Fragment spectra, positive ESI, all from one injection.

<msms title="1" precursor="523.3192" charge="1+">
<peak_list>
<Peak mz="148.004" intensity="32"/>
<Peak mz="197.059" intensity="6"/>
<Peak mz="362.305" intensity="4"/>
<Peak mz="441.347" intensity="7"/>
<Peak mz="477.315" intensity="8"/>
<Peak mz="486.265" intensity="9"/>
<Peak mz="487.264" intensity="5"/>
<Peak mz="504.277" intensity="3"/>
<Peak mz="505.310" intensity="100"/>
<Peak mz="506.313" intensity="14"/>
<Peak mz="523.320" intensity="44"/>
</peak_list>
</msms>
Not annotated. Retention time: 193 s.

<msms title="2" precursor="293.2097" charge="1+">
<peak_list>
<Peak mz="79.056" intensity="4"/>
<Peak mz="81.071" intensity="3"/>
<Peak mz="95.087" intensity="3"/>
<Peak mz="107.087" intensity="13"/>
<Peak mz="109.103" intensity="7"/>
<Peak mz="119.086" intensity="3"/>
<Peak mz="121.103" intensity="5"/>
<Peak mz="133.101" intensity="4" label="C10H13+ (loss of C8H16O3)"/>
<Peak mz="135.117" intensity="6" label="C10H15+ (loss of C8H14O3)"/>
<Peak mz="137.096" intensity="3"/>
<Peak mz="147.117" intensity="5" label="C11H15+ (loss of C7H14O3)"/>
<Peak mz="149.096" intensity="6" label="C10H13O+ (loss of C8H16O2)"/>
<Peak mz="151.112" intensity="7" label="C10H15O+ (loss of C8H14O2)"/>
<Peak mz="163.112" intensity="13" label="C11H15O+ (loss of C7H14O2)"/>
<Peak mz="177.127" intensity="4"/>
<Peak mz="247.204" intensity="16"/>
<Peak mz="257.190" intensity="5" label="C18H25O+ (loss of 2 H2O)"/>
<Peak mz="275.200" intensity="100" label="C18H27O2+ (loss of H2O)"/>
<Peak mz="276.203" intensity="9"/>
</peak_list>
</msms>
Ion formula C18H29O3+; adduct and structure open. Retention time: 195 s.

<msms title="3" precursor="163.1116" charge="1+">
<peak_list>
<Peak mz="55.055" intensity="4" label="C4H7+ (loss of C7H8O)"/>
<Peak mz="69.034" intensity="4" label="C4H5O+ (loss of C7H10)"/>
<Peak mz="79.054" intensity="4" label="C6H7+ (loss of C5H8O)"/>
<Peak mz="83.049" intensity="8" label="C5H7O+ (loss of C6H8)"/>
<Peak mz="91.054" intensity="6" label="C7H7+ (loss of C4H8O)"/>
<Peak mz="93.070" intensity="15" label="C7H9+ (loss of C4H6O)"/>
<Peak mz="100.024" intensity="3"/>
<Peak mz="105.070" intensity="9" label="C8H9+ (loss of C3H6O)"/>
<Peak mz="107.049" intensity="5" label="C7H7O+ (loss of C4H8)"/>
<Peak mz="107.086" intensity="28" label="C8H11+ (loss of C3H4O)"/>
<Peak mz="109.065" intensity="4" label="C7H9O+ (loss of C4H6)"/>
<Peak mz="117.070" intensity="9" label="C9H9+ (loss of C2H6O)"/>
<Peak mz="119.086" intensity="3" label="C9H11+ (loss of C2H4O)"/>
<Peak mz="121.065" intensity="6" label="C8H9O+ (loss of C3H6)"/>
<Peak mz="121.101" intensity="8" label="C9H13+ (loss of C2H2O)"/>
<Peak mz="130.077" intensity="5"/>
<Peak mz="135.080" intensity="38" label="C9H11O+ (loss of C2H4)"/>
<Peak mz="135.117" intensity="24" label="C10H15+ (loss of CO)"/>
<Peak mz="139.982" intensity="7"/>
<Peak mz="145.101" intensity="63" label="C11H13+ (loss of H2O)"/>
<Peak mz="146.105" intensity="3"/>
<Peak mz="163.112" intensity="100" label="C11H15O+ (precursor)"/>
</peak_list>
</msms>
Ion formula C11H15O+; adduct and structure open. Retention time: 195 s.

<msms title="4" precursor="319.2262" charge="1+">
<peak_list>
<Peak mz="67.055" intensity="36" label="C5H7+"/>
<Peak mz="69.070" intensity="59" label="C5H9+"/>
<Peak mz="71.086" intensity="69" label="C5H11+"/>
<Peak mz="81.070" intensity="44" label="C6H9+"/>
<Peak mz="91.054" intensity="41" label="C7H7+"/>
<Peak mz="93.070" intensity="38" label="C7H9+"/>
<Peak mz="99.080" intensity="56" label="C6H11O+"/>
<Peak mz="105.070" intensity="44" label="C8H9+"/>
<Peak mz="117.070" intensity="47" label="C9H9+"/>
<Peak mz="119.086" intensity="39" label="C9H11+"/>
<Peak mz="129.070" intensity="37" label="C10H9+ (loss of C10H22O3)"/>
<Peak mz="131.085" intensity="56" label="C10H11+ (loss of C10H20O3)"/>
<Peak mz="141.127" intensity="42" label="C9H17O+ (loss of C11H14O2)"/>
<Peak mz="143.085" intensity="46" label="C11H11+ (loss of C9H20O3)"/>
<Peak mz="145.101" intensity="56" label="C11H13+ (loss of C9H18O3)"/>
<Peak mz="169.101" intensity="43" label="C13H13+ (loss of C7H18O3)"/>
<Peak mz="187.112" intensity="43" label="C13H15O+ (loss of C7H16O2)"/>
<Peak mz="255.090" intensity="39"/>
<Peak mz="273.101" intensity="64"/>
<Peak mz="283.205" intensity="45" label="C20H27O+ (loss of 2 H2O)"/>
<Peak mz="301.215" intensity="100" label="C20H29O2+ (loss of H2O)"/>
<Peak mz="319.226" intensity="44" label="C20H31O3+ (precursor)"/>
</peak_list>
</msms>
Ion formula C20H31O3+; adduct and structure open. Retention time: 196 s.
Chance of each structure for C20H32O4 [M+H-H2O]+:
  PGB1, CCCCCC(O)C=CC1=C(CCCCCCC(=O)O)C(=O)CC1: 47%
  not listed: 53%

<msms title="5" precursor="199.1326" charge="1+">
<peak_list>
<Peak mz="55.055" intensity="7" label="C4H7+ (loss of C7H12O3)"/>
<Peak mz="57.070" intensity="8" label="C4H9+ (loss of C7H10O3)"/>
<Peak mz="81.070" intensity="3"/>
<Peak mz="83.049" intensity="5" label="C5H7O+ (loss of C6H12O2)"/>
<Peak mz="85.065" intensity="5" label="C5H9O+ (loss of C6H10O2)"/>
<Peak mz="93.070" intensity="7" label="C7H9+ (loss of C4H10O3)"/>
<Peak mz="95.085" intensity="11" label="C7H11+ (loss of C4H8O3)"/>
<Peak mz="107.085" intensity="15" label="C8H11+ (loss of C3H8O3)"/>
<Peak mz="109.065" intensity="3"/>
<Peak mz="109.101" intensity="3"/>
<Peak mz="111.044" intensity="100" label="C6H7O2+ (loss of C5H12O)"/>
<Peak mz="111.080" intensity="3"/>
<Peak mz="125.060" intensity="21" label="C7H9O2+ (loss of C4H10O)"/>
<Peak mz="127.075" intensity="3"/>
<Peak mz="135.080" intensity="12" label="C9H11O+ (loss of C2H8O2)"/>
<Peak mz="135.117" intensity="23" label="C10H15+ (loss of CH2O2 + H2O)"/>
<Peak mz="139.075" intensity="4" label="C8H11O2+ (loss of C3H8O)"/>
<Peak mz="145.101" intensity="19" label="C11H13+ (loss of 3 H2O)"/>
<Peak mz="153.127" intensity="7" label="C10H17O+ (loss of CH2O2)"/>
<Peak mz="163.112" intensity="26" label="C11H15O+ (loss of 2 H2O)"/>
<Peak mz="181.122" intensity="39" label="C11H17O2+ (loss of H2O)"/>
</peak_list>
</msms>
Ion formula C11H19O3+; adduct and structure open. Retention time: 197 s.

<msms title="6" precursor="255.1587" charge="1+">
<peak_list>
<Peak mz="57.070" intensity="7" label="C4H9+ (loss of C10H14O4)"/>
<Peak mz="95.085" intensity="5" label="C7H11+ (loss of C7H12O4)"/>
<Peak mz="109.101" intensity="15" label="C8H13+ (loss of C6H10O4)"/>
<Peak mz="125.096" intensity="4"/>
<Peak mz="135.080" intensity="4"/>
<Peak mz="137.096" intensity="6" label="C9H13O+ (loss of C5H10O3)"/>
<Peak mz="139.075" intensity="12" label="C8H11O2+ (loss of C6H12O2)"/>
<Peak mz="149.133" intensity="11" label="C11H17+ (loss of C3H6O4)"/>
<Peak mz="151.148" intensity="10" label="C11H19+ (loss of C3H4O4)"/>
<Peak mz="167.143" intensity="7" label="C11H19O+ (loss of C3H4O3)"/>
<Peak mz="191.143" intensity="4"/>
<Peak mz="193.159" intensity="4"/>
<Peak mz="195.138" intensity="100" label="C12H19O2+ (loss of C2H4O2)"/>
<Peak mz="196.141" intensity="4"/>
<Peak mz="255.159" intensity="8" label="C14H23O4+ (precursor)"/>
</peak_list>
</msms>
Ion formula C14H23O4+; adduct and structure open. Retention time: 202 s.

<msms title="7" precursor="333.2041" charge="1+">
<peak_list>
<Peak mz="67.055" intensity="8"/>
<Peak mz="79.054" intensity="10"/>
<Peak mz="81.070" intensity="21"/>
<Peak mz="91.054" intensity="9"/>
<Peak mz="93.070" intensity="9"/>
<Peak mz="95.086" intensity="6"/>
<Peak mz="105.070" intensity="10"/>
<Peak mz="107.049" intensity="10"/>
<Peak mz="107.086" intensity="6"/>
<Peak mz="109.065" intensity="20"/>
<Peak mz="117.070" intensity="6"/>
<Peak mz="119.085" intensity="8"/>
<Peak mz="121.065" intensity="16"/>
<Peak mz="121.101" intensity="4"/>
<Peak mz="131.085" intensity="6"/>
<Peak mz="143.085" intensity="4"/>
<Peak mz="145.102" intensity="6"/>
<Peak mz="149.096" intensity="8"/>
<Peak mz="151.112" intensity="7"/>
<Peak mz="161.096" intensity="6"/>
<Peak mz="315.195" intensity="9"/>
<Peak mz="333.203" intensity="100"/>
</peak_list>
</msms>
Unknown. Retention time: 203 s.

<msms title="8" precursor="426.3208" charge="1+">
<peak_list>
<Peak mz="105.070" intensity="4" label="C8H9+"/>
<Peak mz="107.085" intensity="6" label="C8H11+"/>
<Peak mz="119.085" intensity="5" label="C9H11+"/>
<Peak mz="121.101" intensity="4" label="C9H13+"/>
<Peak mz="133.101" intensity="5" label="C10H13+"/>
<Peak mz="145.101" intensity="7" label="C11H13+"/>
<Peak mz="147.117" intensity="9" label="C11H15+"/>
<Peak mz="159.117" intensity="9" label="C12H15+"/>
<Peak mz="161.132" intensity="8" label="C12H17+"/>
<Peak mz="199.148" intensity="5" label="C15H19+"/>
<Peak mz="213.164" intensity="10" label="C16H21+"/>
<Peak mz="227.143" intensity="4" label="C16H19O+ (loss of C8H25NO4)"/>
<Peak mz="231.174" intensity="5"/>
<Peak mz="245.153" intensity="7"/>
<Peak mz="247.169" intensity="7"/>
<Peak mz="261.184" intensity="5"/>
<Peak mz="319.241" intensity="5"/>
<Peak mz="337.252" intensity="8" label="C24H33O+ (loss of H11NO4)"/>
<Peak mz="355.263" intensity="100" label="C24H35O2+ (loss of H9NO3)"/>
<Peak mz="356.267" intensity="11"/>
<Peak mz="373.274" intensity="63" label="C24H37O3+ (loss of 2 H2O + NH3)"/>
<Peak mz="374.277" intensity="7"/>
</peak_list>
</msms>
Putatively cholic acid (C24H40O5, [M+NH4]+): CC(CCC(=O)O)C1CCC2C3C(O)CC4CC(O)CCC4(C)C3CC(O)C12C. Retention time: 204 s.

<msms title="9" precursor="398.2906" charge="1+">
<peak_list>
<Peak mz="67.055" intensity="62" label="C5H7+"/>
<Peak mz="69.070" intensity="42" label="C5H9+"/>
<Peak mz="79.054" intensity="57" label="C6H7+"/>
<Peak mz="81.070" intensity="89" label="C6H9+"/>
<Peak mz="91.054" intensity="100" label="C7H7+"/>
<Peak mz="93.070" intensity="84" label="C7H9+"/>
<Peak mz="95.085" intensity="67" label="C7H11+"/>
<Peak mz="105.070" intensity="67" label="C8H9+"/>
<Peak mz="107.085" intensity="57" label="C8H11+"/>
<Peak mz="117.070" intensity="62" label="C9H9+"/>
<Peak mz="119.086" intensity="75" label="C9H11+"/>
<Peak mz="121.101" intensity="79" label="C9H13+"/>
<Peak mz="129.070" intensity="61" label="C10H9+"/>
<Peak mz="131.086" intensity="90" label="C10H11+"/>
<Peak mz="133.101" intensity="52" label="C10H13+"/>
<Peak mz="143.086" intensity="46" label="C11H11+"/>
<Peak mz="145.101" intensity="60" label="C11H13+"/>
<Peak mz="147.117" intensity="49" label="C11H15+"/>
<Peak mz="167.107" intensity="59" label="C10H15O2+"/>
<Peak mz="171.117" intensity="75" label="C13H15+"/>
<Peak mz="189.127" intensity="42" label="C13H17O+"/>
<Peak mz="327.231" intensity="46" label="C22H31O2+ (loss of H9NO3)"/>
</peak_list>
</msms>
Ion C22H40NO5+, likely [M+NH4]+ of C22H36O5; structure open. Retention time: 207 s.

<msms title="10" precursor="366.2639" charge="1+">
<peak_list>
<Peak mz="60.081" intensity="17" label="C3H10N+"/>
<Peak mz="67.055" intensity="10" label="C5H7+"/>
<Peak mz="69.070" intensity="6" label="C5H9+"/>
<Peak mz="79.054" intensity="7" label="C6H7+"/>
<Peak mz="81.070" intensity="16" label="C6H9+"/>
<Peak mz="85.028" intensity="100" label="C4H5O2+"/>
<Peak mz="93.070" intensity="10" label="C7H9+"/>
<Peak mz="95.085" intensity="13" label="C7H11+"/>
<Peak mz="105.070" intensity="5" label="C8H9+"/>
<Peak mz="107.085" intensity="11" label="C8H11+"/>
<Peak mz="109.101" intensity="8" label="C8H13+"/>
<Peak mz="119.085" intensity="5" label="C9H11+"/>
<Peak mz="121.101" intensity="12" label="C9H13+"/>
<Peak mz="131.086" intensity="6" label="C10H11+"/>
<Peak mz="137.060" intensity="7" label="C8H9O2+"/>
<Peak mz="144.102" intensity="5" label="C7H14NO2+"/>
<Peak mz="145.101" intensity="7" label="C11H13+"/>
<Peak mz="157.050" intensity="6" label="C7H9O4+"/>
<Peak mz="161.132" intensity="5" label="C12H17+"/>
<Peak mz="163.148" intensity="7" label="C12H19+"/>
<Peak mz="187.148" intensity="6" label="C14H19+ (loss of C7H17NO4)"/>
<Peak mz="366.264" intensity="59" label="C21H36NO4+ (precursor)"/>
</peak_list>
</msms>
Ion formula C21H36NO4+; adduct and structure open. Class: Fatty Acyls. Retention time: 208 s.

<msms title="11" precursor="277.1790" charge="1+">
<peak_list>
<Peak mz="81.070" intensity="11" label="C6H9+ (loss of C11H16O3)"/>
<Peak mz="95.085" intensity="4"/>
<Peak mz="109.065" intensity="6" label="C7H9O+ (loss of C10H16O2)"/>
<Peak mz="111.044" intensity="13" label="C6H7O2+ (loss of C11H18O)"/>
<Peak mz="121.101" intensity="3"/>
<Peak mz="125.060" intensity="3"/>
<Peak mz="135.117" intensity="4"/>
<Peak mz="137.060" intensity="100" label="C8H9O2+ (loss of C9H16O)"/>
<Peak mz="138.063" intensity="4"/>
<Peak mz="147.117" intensity="4" label="C11H15+ (loss of C6H10O3)"/>
<Peak mz="149.096" intensity="3"/>
<Peak mz="161.096" intensity="5" label="C11H13O+ (loss of C6H12O2)"/>
<Peak mz="175.112" intensity="4" label="C12H15O+ (loss of C5H10O2)"/>
<Peak mz="203.179" intensity="5" label="C15H23+ (loss of C2H2O3)"/>
<Peak mz="231.174" intensity="6" label="C16H23O+ (loss of CH2O2)"/>
<Peak mz="249.185" intensity="3"/>
<Peak mz="277.179" intensity="6" label="C17H25O3+ (precursor)"/>
</peak_list>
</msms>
Ion formula C17H25O3+; adduct and structure open. Retention time: 208 s.

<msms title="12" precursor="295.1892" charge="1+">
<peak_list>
<Peak mz="81.070" intensity="7" label="C6H9+"/>
<Peak mz="109.065" intensity="3"/>
<Peak mz="111.044" intensity="14" label="C6H7O2+ (loss of C11H20O2)"/>
<Peak mz="125.060" intensity="3"/>
<Peak mz="135.117" intensity="4"/>
<Peak mz="137.060" intensity="100" label="C8H9O2+ (loss of C9H18O2)"/>
<Peak mz="138.063" intensity="4"/>
<Peak mz="147.117" intensity="5" label="C11H15+ (loss of C6H12O4)"/>
<Peak mz="149.096" intensity="4"/>
<Peak mz="161.096" intensity="6" label="C11H13O+ (loss of C6H14O3)"/>
<Peak mz="175.112" intensity="4" label="C12H15O+ (loss of C5H12O3)"/>
<Peak mz="203.179" intensity="8" label="C15H23+ (loss of C2H4O4)"/>
<Peak mz="213.164" intensity="3"/>
<Peak mz="231.174" intensity="10" label="C16H23O+ (loss of CH2O2 + H2O)"/>
<Peak mz="249.185" intensity="10" label="C16H25O2+ (loss of CH2O2)"/>
<Peak mz="277.179" intensity="40" label="C17H25O3+ (loss of H2O)"/>
<Peak mz="278.183" intensity="3"/>
<Peak mz="295.190" intensity="4" label="C17H27O4+ (precursor)"/>
</peak_list>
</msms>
Ion formula C17H27O4+; adduct and structure open. Retention time: 210 s.

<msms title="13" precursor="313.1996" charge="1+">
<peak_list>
<Peak mz="81.070" intensity="7" label="C6H9+"/>
<Peak mz="95.086" intensity="4"/>
<Peak mz="111.044" intensity="15" label="C6H7O2+"/>
<Peak mz="121.101" intensity="3"/>
<Peak mz="125.060" intensity="4"/>
<Peak mz="135.117" intensity="5" label="C10H15+ (loss of C7H14O5)"/>
<Peak mz="137.060" intensity="100" label="C8H9O2+ (loss of C9H20O3)"/>
<Peak mz="138.063" intensity="4"/>
<Peak mz="147.117" intensity="5" label="C11H15+ (loss of C6H14O5)"/>
<Peak mz="149.096" intensity="5" label="C10H13O+ (loss of C7H16O4)"/>
<Peak mz="161.096" intensity="6" label="C11H13O+ (loss of C6H16O4)"/>
<Peak mz="163.112" intensity="3"/>
<Peak mz="175.112" intensity="5"/>
<Peak mz="203.179" intensity="9" label="C15H23+ (loss of C2H6O5)"/>
<Peak mz="213.164" intensity="4"/>
<Peak mz="221.190" intensity="3"/>
<Peak mz="231.174" intensity="13" label="C16H23O+ (loss of CH6O4)"/>
<Peak mz="249.185" intensity="15" label="C16H25O2+ (loss of CH2O2 + H2O)"/>
<Peak mz="277.179" intensity="79" label="C17H25O3+ (loss of 2 H2O)"/>
<Peak mz="278.182" intensity="7"/>
<Peak mz="295.190" intensity="10" label="C17H27O4+ (loss of H2O)"/>
</peak_list>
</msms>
Ion formula C17H29O5+; adduct and structure open. Retention time: 210 s.

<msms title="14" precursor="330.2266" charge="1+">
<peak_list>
<Peak mz="81.070" intensity="4"/>
<Peak mz="111.044" intensity="9" label="C6H7O2+"/>
<Peak mz="135.117" intensity="3"/>
<Peak mz="137.060" intensity="62" label="C8H9O2+ (loss of C9H23NO3)"/>
<Peak mz="147.117" intensity="4"/>
<Peak mz="161.096" intensity="4"/>
<Peak mz="175.112" intensity="3"/>
<Peak mz="203.179" intensity="7" label="C15H23+ (loss of C2H9NO5)"/>
<Peak mz="231.174" intensity="11" label="C16H23O+ (loss of CH9NO4)"/>
<Peak mz="249.185" intensity="12" label="C16H25O2+ (loss of CH7NO3)"/>
<Peak mz="277.179" intensity="100" label="C17H25O3+ (loss of 2 H2O + NH3)"/>
<Peak mz="278.182" intensity="7"/>
<Peak mz="295.190" intensity="21" label="C17H27O4+ (loss of H2O + NH3)"/>
</peak_list>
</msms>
Ion C17H32NO5+, likely [M+NH4]+ of C17H28O5; structure open. Retention time: 211 s.
Chance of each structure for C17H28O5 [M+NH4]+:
  11-(2-hydroxy-3,4-dimethyl-5-oxofuran-2-yl)undecanoic acid, CC1=C(C)C(O)(CCCCCCCCCCC(=O)O)OC1=O: 41%
  O=C(O)CCCCCCCCCCCCC1=CC(=O)OC1O (in silico): 3%
  not listed: 56%

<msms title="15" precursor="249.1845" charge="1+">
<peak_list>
<Peak mz="69.070" intensity="5" label="C5H9+ (loss of C11H16O2)"/>
<Peak mz="81.070" intensity="17" label="C6H9+ (loss of C10H16O2)"/>
<Peak mz="95.086" intensity="8" label="C7H11+ (loss of C9H14O2)"/>
<Peak mz="107.085" intensity="5" label="C8H11+ (loss of C8H14O2)"/>
<Peak mz="109.065" intensity="8" label="C7H9O+ (loss of C9H16O)"/>
<Peak mz="109.101" intensity="5" label="C8H13+ (loss of C8H12O2)"/>
<Peak mz="111.044" intensity="16" label="C6H7O2+ (loss of C10H18)"/>
<Peak mz="121.101" intensity="7" label="C9H13+ (loss of C7H12O2)"/>
<Peak mz="125.060" intensity="5" label="C7H9O2+ (loss of C9H16)"/>
<Peak mz="133.101" intensity="5" label="C10H13+ (loss of C6H12O2)"/>
<Peak mz="135.080" intensity="5" label="C9H11O+ (loss of C7H14O)"/>
<Peak mz="135.117" intensity="5" label="C10H15+ (loss of C6H10O2)"/>
<Peak mz="137.060" intensity="100" label="C8H9O2+ (loss of C8H16)"/>
<Peak mz="147.117" intensity="10" label="C11H15+ (loss of C5H10O2)"/>
<Peak mz="149.096" intensity="5" label="C10H13O+ (loss of C6H12O)"/>
<Peak mz="161.096" intensity="12" label="C11H13O+ (loss of C5H12O)"/>
<Peak mz="175.112" intensity="11" label="C12H15O+ (loss of C4H10O)"/>
<Peak mz="203.179" intensity="16" label="C15H23+ (loss of CH2O2)"/>
<Peak mz="213.164" intensity="5" label="C16H21+ (loss of 2 H2O)"/>
<Peak mz="221.190" intensity="5" label="C15H25O+ (loss of CO)"/>
<Peak mz="231.174" intensity="14" label="C16H23O+ (loss of H2O)"/>
<Peak mz="249.185" intensity="14" label="C16H25O2+ (precursor)"/>
</peak_list>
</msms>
Ion formula C16H25O2+; adduct and structure open. May be an in-source fragment of scan 13. Retention time: 211 s.

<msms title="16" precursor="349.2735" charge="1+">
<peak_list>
<Peak mz="67.055" intensity="5" label="C5H7+"/>
<Peak mz="69.070" intensity="6" label="C5H9+"/>
<Peak mz="79.054" intensity="4" label="C6H7+"/>
<Peak mz="81.070" intensity="8" label="C6H9+"/>
<Peak mz="91.054" intensity="4" label="C7H7+"/>
<Peak mz="93.070" intensity="8" label="C7H9+"/>
<Peak mz="95.085" intensity="7" label="C7H11+"/>
<Peak mz="105.034" intensity="6" label="C7H5O+"/>
<Peak mz="105.070" intensity="5" label="C8H9+"/>
<Peak mz="107.085" intensity="5" label="C8H11+"/>
<Peak mz="109.065" intensity="6" label="C7H9O+"/>
<Peak mz="109.101" intensity="4" label="C8H13+"/>
<Peak mz="117.070" intensity="5" label="C9H9+"/>
<Peak mz="119.085" intensity="5" label="C9H11+"/>
<Peak mz="121.065" intensity="4" label="C8H9O+"/>
<Peak mz="121.101" intensity="6" label="C9H13+"/>
<Peak mz="123.080" intensity="28" label="C8H11O+"/>
<Peak mz="133.101" intensity="4" label="C10H13+"/>
<Peak mz="179.143" intensity="67" label="C12H19O+ (loss of C10H18O2)"/>
<Peak mz="293.210" intensity="15" label="C18H29O3+ (loss of C4H8)"/>
<Peak mz="331.263" intensity="6" label="C22H35O2+ (loss of H2O)"/>
<Peak mz="349.272" intensity="100" label="C22H37O3+ (precursor)"/>
</peak_list>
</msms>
Ion formula C22H37O3+; adduct and structure open. Retention time: 212 s.

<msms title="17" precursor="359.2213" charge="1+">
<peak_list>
<Peak mz="67.055" intensity="45" label="C5H7+"/>
<Peak mz="71.049" intensity="37" label="C4H7O+"/>
<Peak mz="79.054" intensity="52" label="C6H7+"/>
<Peak mz="81.034" intensity="43" label="C5H5O+"/>
<Peak mz="81.070" intensity="55" label="C6H9+"/>
<Peak mz="91.054" intensity="57" label="C7H7+"/>
<Peak mz="93.070" intensity="54" label="C7H9+"/>
<Peak mz="95.085" intensity="37" label="C7H11+"/>
<Peak mz="105.070" intensity="53" label="C8H9+"/>
<Peak mz="107.086" intensity="30" label="C8H11+"/>
<Peak mz="109.065" intensity="55" label="C7H9O+"/>
<Peak mz="109.101" intensity="100" label="C8H13+"/>
<Peak mz="117.070" intensity="54" label="C9H9+"/>
<Peak mz="119.085" intensity="44" label="C9H11+"/>
<Peak mz="129.070" intensity="31" label="C10H9+"/>
<Peak mz="131.086" intensity="54" label="C10H11+"/>
<Peak mz="133.101" intensity="36" label="C10H13+"/>
<Peak mz="143.086" intensity="33" label="C11H11+"/>
<Peak mz="145.101" intensity="32" label="C11H13+"/>
<Peak mz="161.096" intensity="40" label="C11H13O+ (loss of C11H18O3)"/>
<Peak mz="341.210" intensity="44" label="C22H29O3+ (loss of H2O)"/>
<Peak mz="359.219" intensity="90" label="C22H31O4+ (precursor)"/>
</peak_list>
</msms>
Ion C22H31O4+, likely [M+H]+ of C22H30O4; structure open. Retention time: 213 s.

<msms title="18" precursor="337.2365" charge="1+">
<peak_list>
<Peak mz="57.034" intensity="44" label="C3H5O+"/>
<Peak mz="67.054" intensity="11" label="C5H7+"/>
<Peak mz="69.070" intensity="27" label="C5H9+"/>
<Peak mz="81.070" intensity="18" label="C6H9+"/>
<Peak mz="93.070" intensity="18" label="C7H9+"/>
<Peak mz="95.085" intensity="17" label="C7H11+"/>
<Peak mz="97.065" intensity="12" label="C6H9O+"/>
<Peak mz="107.085" intensity="18" label="C8H11+"/>
<Peak mz="109.065" intensity="23" label="C7H9O+"/>
<Peak mz="109.101" intensity="11" label="C8H13+"/>
<Peak mz="111.080" intensity="10" label="C7H11O+"/>
<Peak mz="121.101" intensity="11" label="C9H13+"/>
<Peak mz="135.117" intensity="34" label="C10H15+"/>
<Peak mz="137.096" intensity="14" label="C9H13O+"/>
<Peak mz="149.096" intensity="30" label="C10H13O+ (loss of C10H20O3)"/>
<Peak mz="151.112" intensity="14" label="C10H15O+ (loss of C10H18O3)"/>
<Peak mz="153.127" intensity="16" label="C10H17O+ (loss of C10H16O3)"/>
<Peak mz="163.112" intensity="14" label="C11H15O+ (loss of C9H18O3)"/>
<Peak mz="263.200" intensity="49" label="C17H27O2+ (loss of C3H6O2)"/>
<Peak mz="319.226" intensity="100" label="C20H31O3+ (loss of H2O)"/>
<Peak mz="320.229" intensity="12"/>
<Peak mz="337.235" intensity="16" label="C20H33O4+ (precursor)"/>
</peak_list>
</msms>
Ion formula C20H33O4+; adduct and structure open. Retention time: 214 s.

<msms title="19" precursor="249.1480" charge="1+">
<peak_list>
<Peak mz="79.054" intensity="7" label="C6H7+ (loss of C9H14O3)"/>
<Peak mz="81.070" intensity="12" label="C6H9+ (loss of C9H12O3)"/>
<Peak mz="91.054" intensity="4" label="C7H7+ (loss of C8H14O3)"/>
<Peak mz="93.070" intensity="4"/>
<Peak mz="95.086" intensity="4" label="C7H11+ (loss of C8H10O3)"/>
<Peak mz="105.033" intensity="3"/>
<Peak mz="107.086" intensity="14" label="C8H11+ (loss of C7H10O3)"/>
<Peak mz="109.065" intensity="5" label="C7H9O+ (loss of C8H12O2)"/>
<Peak mz="111.044" intensity="9" label="C6H7O2+ (loss of C9H14O)"/>
<Peak mz="119.086" intensity="4" label="C9H11+ (loss of C6H10O3)"/>
<Peak mz="135.080" intensity="4" label="C9H11O+ (loss of C6H10O2)"/>
<Peak mz="137.060" intensity="100" label="C8H9O2+ (loss of C7H12O)"/>
<Peak mz="138.063" intensity="3"/>
<Peak mz="151.075" intensity="4"/>
<Peak mz="161.096" intensity="3"/>
<Peak mz="171.056" intensity="5"/>
<Peak mz="175.148" intensity="5" label="C13H19+ (loss of C2H2O3)"/>
<Peak mz="185.132" intensity="7" label="C14H17+ (loss of CH2O2 + H2O)"/>
<Peak mz="203.143" intensity="6" label="C14H19O+ (loss of CH2O2)"/>
<Peak mz="213.128" intensity="5" label="C15H17O+ (loss of 2 H2O)"/>
<Peak mz="234.021" intensity="3"/>
<Peak mz="249.147" intensity="16" label="C15H21O3+ (precursor)"/>
</peak_list>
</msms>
Ion formula C15H21O3+; adduct and structure open. Retention time: 215 s.

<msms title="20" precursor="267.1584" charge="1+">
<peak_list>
<Peak mz="73.029" intensity="14" label="C3H5O2+ (loss of C12H18O2)"/>
<Peak mz="79.054" intensity="4"/>
<Peak mz="81.070" intensity="8" label="C6H9+ (loss of C9H14O4)"/>
<Peak mz="89.060" intensity="14"/>
<Peak mz="95.086" intensity="5" label="C7H11+ (loss of C8H12O4)"/>
<Peak mz="107.085" intensity="13" label="C8H11+ (loss of C7H12O4)"/>
<Peak mz="109.065" intensity="4" label="C7H9O+ (loss of C8H14O3)"/>
<Peak mz="109.101" intensity="4"/>
<Peak mz="111.044" intensity="12" label="C6H7O2+ (loss of C9H16O2)"/>
<Peak mz="119.086" intensity="4"/>
<Peak mz="125.059" intensity="6" label="C7H9O2+ (loss of C8H14O2)"/>
<Peak mz="133.086" intensity="6"/>
<Peak mz="137.060" intensity="100" label="C8H9O2+ (loss of C7H14O2)"/>
<Peak mz="151.075" intensity="5" label="C9H11O2+ (loss of C6H12O2)"/>
<Peak mz="175.148" intensity="7" label="C13H19+ (loss of C2H4O4)"/>
<Peak mz="185.132" intensity="8" label="C14H17+ (loss of CH6O4)"/>
<Peak mz="203.143" intensity="11" label="C14H19O+ (loss of CH2O2 + H2O)"/>
<Peak mz="213.127" intensity="8" label="C15H17O+ (loss of 3 H2O)"/>
<Peak mz="221.154" intensity="6" label="C14H21O2+ (loss of CH2O2)"/>
<Peak mz="231.138" intensity="4"/>
<Peak mz="249.148" intensity="29" label="C15H21O3+ (loss of H2O)"/>
<Peak mz="267.159" intensity="30" label="C15H23O4+ (precursor)"/>
</peak_list>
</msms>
Ion formula C15H23O4+; adduct and structure open. Retention time: 215 s.

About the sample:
Source given for the study: environmental samples
Instrument: Q Exactive
Preparation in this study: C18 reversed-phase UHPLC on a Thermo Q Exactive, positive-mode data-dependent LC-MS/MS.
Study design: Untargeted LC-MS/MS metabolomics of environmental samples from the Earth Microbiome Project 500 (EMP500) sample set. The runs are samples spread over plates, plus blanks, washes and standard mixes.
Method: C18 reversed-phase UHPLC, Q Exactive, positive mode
Data set: EMP 500 Metabolomics
